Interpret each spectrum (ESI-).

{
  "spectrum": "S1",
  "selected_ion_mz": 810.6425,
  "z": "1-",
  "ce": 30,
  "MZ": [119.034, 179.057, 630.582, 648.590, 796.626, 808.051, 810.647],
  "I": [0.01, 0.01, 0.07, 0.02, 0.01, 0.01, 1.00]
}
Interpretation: Lipid HexCer 41:2;O3 (C47H89NO9, [M-H]-); chains and positions are not fixed. (p = 0.97). Eluted at 103 s.
Peak assignments: 119.034 C4H7O4-; 179.057 C6H11O6-; 630.582 C41H76NO3-; 648.590 C41H78NO4-; 796.626 C46H86NO9-; 810.647 C47H88NO9- (precursor)

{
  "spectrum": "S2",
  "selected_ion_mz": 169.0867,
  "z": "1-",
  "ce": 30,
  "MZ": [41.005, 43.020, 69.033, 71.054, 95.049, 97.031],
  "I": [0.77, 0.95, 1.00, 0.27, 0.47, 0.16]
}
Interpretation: Composition C9H13O3-; not identified further. (p = 1.00). Eluted at 104 s.
Peak assignments: 41.005 C2HO-; 43.020 C2H3O-; 69.033 C4H5O-; 95.049 C6H7O-

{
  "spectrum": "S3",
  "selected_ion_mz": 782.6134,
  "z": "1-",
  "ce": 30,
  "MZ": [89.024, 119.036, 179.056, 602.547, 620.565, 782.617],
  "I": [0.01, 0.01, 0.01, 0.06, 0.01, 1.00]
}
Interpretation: Lipid HexCer 39:2;O3 (C45H85NO9, [M-H]-); chains and positions are not fixed. (p = 0.98). Eluted at 99 s.
Peak assignments: 89.024 C3H5O3-; 119.036 C4H7O4-; 179.056 C6H11O6-; 602.547 C39H72NO3-; 620.565 C39H74NO4-; 782.617 C45H84NO9- (precursor)

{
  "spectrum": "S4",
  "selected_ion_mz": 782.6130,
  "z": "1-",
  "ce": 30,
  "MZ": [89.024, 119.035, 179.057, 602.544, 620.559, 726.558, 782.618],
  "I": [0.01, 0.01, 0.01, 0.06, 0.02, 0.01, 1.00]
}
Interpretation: Lipid HexCer 39:2;O3 (C45H85NO9, [M-H]-); chains and positions are not fixed. (p = 0.97). Eluted at 103 s.
Peak assignments: 89.024 C3H5O3-; 119.035 C4H7O4-; 179.057 C6H11O6-; 620.559 C39H74NO4-; 726.558 C41H76NO9-; 782.618 C45H84NO9- (precursor)

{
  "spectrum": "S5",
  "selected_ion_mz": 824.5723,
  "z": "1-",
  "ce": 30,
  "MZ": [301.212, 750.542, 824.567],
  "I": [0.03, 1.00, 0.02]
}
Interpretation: Composition C46H83NO9P-; not identified further. Likely class: Glycerophospholipids. (p = 0.99). Eluted at 100 s.

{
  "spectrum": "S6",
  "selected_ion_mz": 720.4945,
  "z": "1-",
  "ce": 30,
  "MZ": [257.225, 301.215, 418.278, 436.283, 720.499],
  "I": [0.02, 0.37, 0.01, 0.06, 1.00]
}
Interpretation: [M-H]- of PE O-36:6, C41H72NO7P; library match, given at the level the spectrum supports. (ether phosphatidylethanolamine). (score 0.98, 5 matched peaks). Eluted at 104 s.
Peak assignments: 257.225 C19H29-; 301.215 C20H29O2-; 436.283 C21H43NO6P-; 720.499 C41H71NO7P- (precursor)

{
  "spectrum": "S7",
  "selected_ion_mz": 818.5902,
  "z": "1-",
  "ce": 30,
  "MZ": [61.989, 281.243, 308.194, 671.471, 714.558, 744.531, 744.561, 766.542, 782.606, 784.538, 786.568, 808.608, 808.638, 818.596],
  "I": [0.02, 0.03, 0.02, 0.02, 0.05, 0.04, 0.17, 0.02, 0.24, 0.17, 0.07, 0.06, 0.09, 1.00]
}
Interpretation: Lipid HexCer 39:2;O3 (C45H85NO9, [M+Cl]-); chains and positions are not fixed. This ion alone may not settle the call. (p = 0.90). Eluted at 100 s.
Peak assignments: 744.561 C42H79ClNO7-; 766.542 C44H77ClNO7-; 782.606 C45H84NO9-; 786.568 C44H81ClNO8-; 818.596 C45H85ClNO9- (precursor)

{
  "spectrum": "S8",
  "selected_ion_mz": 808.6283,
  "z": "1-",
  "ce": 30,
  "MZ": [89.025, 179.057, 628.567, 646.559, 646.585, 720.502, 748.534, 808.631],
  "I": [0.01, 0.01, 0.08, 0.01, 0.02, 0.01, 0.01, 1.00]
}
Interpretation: Likely formula C47H87NO9 ([M-H]-, ion C47H86NO9-). Likely class: Sphingolipids. (p = 0.92). Eluted at 99 s.
Peak assignments: 89.025 C3H5O3-; 179.057 C6H11O6-; 628.567 C41H74NO3-; 646.585 C45H76NO-; 808.631 C47H86NO9- (precursor)

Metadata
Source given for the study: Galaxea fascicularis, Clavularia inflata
Instrument: ABI Sciex 6600 TripleTOF
This injection: material: whole coral holobiont; time: 72 h; method: HILIC, negative mode; treatment: heat stress (33 °C); chromatography: HILIC; ACQUITY UPLC BEH Amide (100 x 2.1mm,1.7um)
Study: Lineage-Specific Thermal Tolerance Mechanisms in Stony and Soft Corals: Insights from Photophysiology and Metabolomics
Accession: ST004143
